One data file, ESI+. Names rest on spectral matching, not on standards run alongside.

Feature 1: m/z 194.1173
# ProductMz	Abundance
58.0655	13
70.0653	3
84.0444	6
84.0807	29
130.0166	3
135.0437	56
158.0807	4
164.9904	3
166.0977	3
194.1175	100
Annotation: C11H16NO2+; most likely C11H15NO2 as [M+H]+. No structure assigned. Estimated probability 0.98. RT = 0.2 min.
Peak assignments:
  58.0655: C3H8N+
  70.0653: C4H8N+
  84.0444: C4H6NO+
  84.0807: C5H10N+
  135.0437: C8H7O2+ loss of C3H9N
  194.1175: C11H16NO2+ precursor

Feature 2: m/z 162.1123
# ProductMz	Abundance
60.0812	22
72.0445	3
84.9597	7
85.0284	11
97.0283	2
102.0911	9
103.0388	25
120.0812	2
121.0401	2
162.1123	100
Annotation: Composition C7H16NO3+; not identified further. Estimated probability 1.00. RT = 0.5 min.
Peak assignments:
  60.0812: C3H10N+
  72.0445: C3H6NO+ loss of C4H10O2
  85.0284: C4H5O2+ loss of C3H11NO
  102.0911: C5H12NO+ loss of C2H4O2
  103.0388: C4H7O3+ loss of C3H9N
  162.1123: C7H16NO3+ precursor

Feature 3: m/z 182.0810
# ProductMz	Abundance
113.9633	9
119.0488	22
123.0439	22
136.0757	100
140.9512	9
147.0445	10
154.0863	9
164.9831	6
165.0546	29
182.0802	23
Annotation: Putatively Tyrosine (C9H11NO3, [M+H]+): NC(Cc1ccc(O)cc1)C(=O)O. (Organic acids and derivatives / Carboxylic acids and derivatives). RT = 0.5 min.
Peak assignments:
  119.0488: C8H7O+ loss of CH5NO2
  123.0439: C7H7O2+ loss of C2H5NO
  136.0757: C8H10NO+ loss of CH2O2
  147.0445: C9H7O2+ loss of H2O + NH3
  165.0546: C9H9O3+ loss of NH3
  182.0802: C9H12NO3+ precursor

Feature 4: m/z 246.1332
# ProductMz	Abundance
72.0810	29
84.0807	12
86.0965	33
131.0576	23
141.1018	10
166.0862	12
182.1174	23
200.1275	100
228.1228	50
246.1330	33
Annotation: Composition C11H20NO5+; not identified further. Class: Carboxylic acids and derivatives. Estimated probability 0.99. RT = 0.6 min.
Peak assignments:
  72.0810: C4H10N+
  84.0807: C5H10N+
  86.0965: C5H12N+
  166.0862: C9H12NO2+ loss of C2H8O3
  182.1174: C10H16NO2+ loss of CH2O2 + H2O
  200.1275: C10H18NO3+ loss of CH2O2
  228.1228: C11H18NO4+ loss of H2O
  246.1330: C11H20NO5+ precursor

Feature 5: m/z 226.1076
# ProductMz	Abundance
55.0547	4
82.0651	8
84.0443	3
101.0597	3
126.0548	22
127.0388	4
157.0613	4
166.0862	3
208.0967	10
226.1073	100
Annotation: Composition C11H16NO4+; not identified further. Estimated probability 0.98. RT = 0.6 min.
Peak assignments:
  55.0547: C4H7+
  82.0651: C5H8N+
  84.0443: C4H6NO+
  101.0597: C5H9O2+
  126.0548: C6H8NO2+
  127.0388: C6H7O3+ loss of C5H9NO
  166.0862: C9H12NO2+ loss of C2H4O2
  208.0967: C11H14NO3+ loss of H2O
  226.1073: C11H16NO4+ precursor

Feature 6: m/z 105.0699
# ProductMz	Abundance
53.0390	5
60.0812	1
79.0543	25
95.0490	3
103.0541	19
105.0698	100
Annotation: Composition C8H9+; not identified further. Estimated probability 1.00. RT = 0.6 min.
Peak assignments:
  53.0390: C4H5+ loss of C4H4
  79.0543: C6H7+ loss of C2H2
  105.0698: C8H9+ precursor

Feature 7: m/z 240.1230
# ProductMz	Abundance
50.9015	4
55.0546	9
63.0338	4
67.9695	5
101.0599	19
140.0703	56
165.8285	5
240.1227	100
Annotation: Composition C12H18NO4+; not identified further. Estimated probability 0.99. RT = 1.2 min.
Possible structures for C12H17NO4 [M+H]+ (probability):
  CCc1c(O)c(=O)ccn1CCCCC(=O)O (in silico) 17%
  other 83%
Peak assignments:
  55.0546: C4H7+
  101.0599: C5H9O2+
  140.0703: C7H10NO2+
  240.1227: C12H18NO4+ precursor

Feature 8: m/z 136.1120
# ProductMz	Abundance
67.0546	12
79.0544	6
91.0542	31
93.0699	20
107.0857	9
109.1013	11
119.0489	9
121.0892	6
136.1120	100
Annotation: Composition C9H14N+; not identified further. Estimated probability 1.00. RT = 3.4 min.
Peak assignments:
  67.0546: C5H7+ loss of C4H7N
  79.0544: C6H7+ loss of C3H7N
  91.0542: C7H7+ loss of C2H7N
  93.0699: C7H9+ loss of C2H5N
  107.0857: C8H11+ loss of CH3N
  109.1013: C8H13+ loss of HCN
  121.0892: C8H11N+•
  136.1120: C9H14N+ precursor

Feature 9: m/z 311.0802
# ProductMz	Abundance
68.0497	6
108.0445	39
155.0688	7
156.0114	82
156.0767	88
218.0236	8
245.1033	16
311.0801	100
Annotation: [M+H]+, C12H14N4O4S, COc1cc(NS(=O)(=O)c2ccc(N)cc2)nc(OC)n1, Sulfadimethoxine [level 2] Could also be Sulfadoxine (COc1ncnc(NS(=O)(=O)c2ccc(N)cc2)c1OC). Compound class: Benzene and substituted derivatives. RT = 3.8 min.
Peak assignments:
  108.0445: C6H6NO+
  156.0114: C6H6NO2S+
  156.0767: C6H10N3O2+
  218.0236: C6H8N3O4S+ loss of C6H7N
  245.1033: C12H13N4O2+ loss of H2O2S
  311.0801: C12H15N4O4S+ precursor

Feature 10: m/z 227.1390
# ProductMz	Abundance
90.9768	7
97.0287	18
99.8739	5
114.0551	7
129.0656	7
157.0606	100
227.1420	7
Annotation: C11H19N2O3+; most likely C11H18N2O3 as [M+H]+. No structure assigned. Class: Azolidines. Estimated probability 1.00. RT = 4.1 min.
Possible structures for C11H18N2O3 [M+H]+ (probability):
  pentobarbital, CCCC(C)C1(CC)C(=O)NC(=O)NC1=O 30%
  5-ethyl-5-pentan-3-yl-1,3-diazinane-2,4,6-trione, CCC(CC)C1(CC)C(=O)NC(=O)NC1=O 7%
  Amobarbital, CCC1(CCC(C)C)C(=O)N=C(O)NC1=O 4%
  5-ethyl-5-(2-methylbutan-2-yl)-1,3-diazinane-2,4,6-trione, CCC(C)(C)C1(CC)C(=O)NC(=O)NC1=O 3%
  other 56%
Peak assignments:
  97.0287: C5H5O2+
  114.0551: C5H8NO2+
  129.0656: C5H9N2O2+ loss of C6H10O
  157.0606: C6H9N2O3+ loss of C5H10

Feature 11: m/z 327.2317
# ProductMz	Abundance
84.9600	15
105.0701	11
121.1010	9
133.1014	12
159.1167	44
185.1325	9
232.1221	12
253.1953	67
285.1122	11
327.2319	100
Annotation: Composition C22H31O2+; not identified further. Estimated probability 0.96. RT = 4.2 min.
Possible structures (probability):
  Testosterone propionate, CCC(=O)OC1CCC2C3CCC4=CC(=O)CCC4(C)C3CCC12C as [M+H-H2O]+ 30%
  C=CC12CCC(=C=O)CC1(C)CCC1C3CCC(=O)C3(C)CCC12 as [M+H]+ 7%
  C=CCC1CC2(C)C(=CC1=O)CCC1C3CCC(=O)C3(C)CCC12 as [M+H]+ 6%
  other 57%
Peak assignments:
  105.0701: C8H9+
  121.1010: C9H13+
  133.1014: C10H13+
  159.1167: C12H15+
  185.1325: C14H17+
  253.1953: C19H25+ loss of C3H6O2
  327.2319: C22H31O2+ precursor

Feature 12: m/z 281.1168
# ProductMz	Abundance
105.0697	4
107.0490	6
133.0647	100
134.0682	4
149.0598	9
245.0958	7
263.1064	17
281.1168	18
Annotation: Composition C18H17O3+; not identified further. Class: Furanoid lignans. Estimated probability 0.98. RT = 4.2 min.
Possible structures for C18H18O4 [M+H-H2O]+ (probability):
  Enterolactone, O=C1OCC(Cc2cccc(O)c2)C1Cc1cccc(O)c1 30%
  other 70%
Peak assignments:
  105.0697: C8H9+
  107.0490: C7H7O+
  133.0647: C9H9O+
  149.0598: C9H9O2+
  245.0958: C18H13O+ loss of 2 H2O
  263.1064: C18H15O2+ loss of H2O
  281.1168: C18H17O3+ precursor

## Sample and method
Organism or sample type: Rattus
Mass spectrometer: Q Exactive
Study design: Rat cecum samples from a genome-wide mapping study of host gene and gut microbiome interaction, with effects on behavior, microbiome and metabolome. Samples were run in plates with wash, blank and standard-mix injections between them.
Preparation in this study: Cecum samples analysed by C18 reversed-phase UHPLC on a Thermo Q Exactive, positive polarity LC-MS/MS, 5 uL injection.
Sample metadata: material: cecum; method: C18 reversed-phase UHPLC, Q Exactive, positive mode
Study: SEED - Rat Cecum
Repository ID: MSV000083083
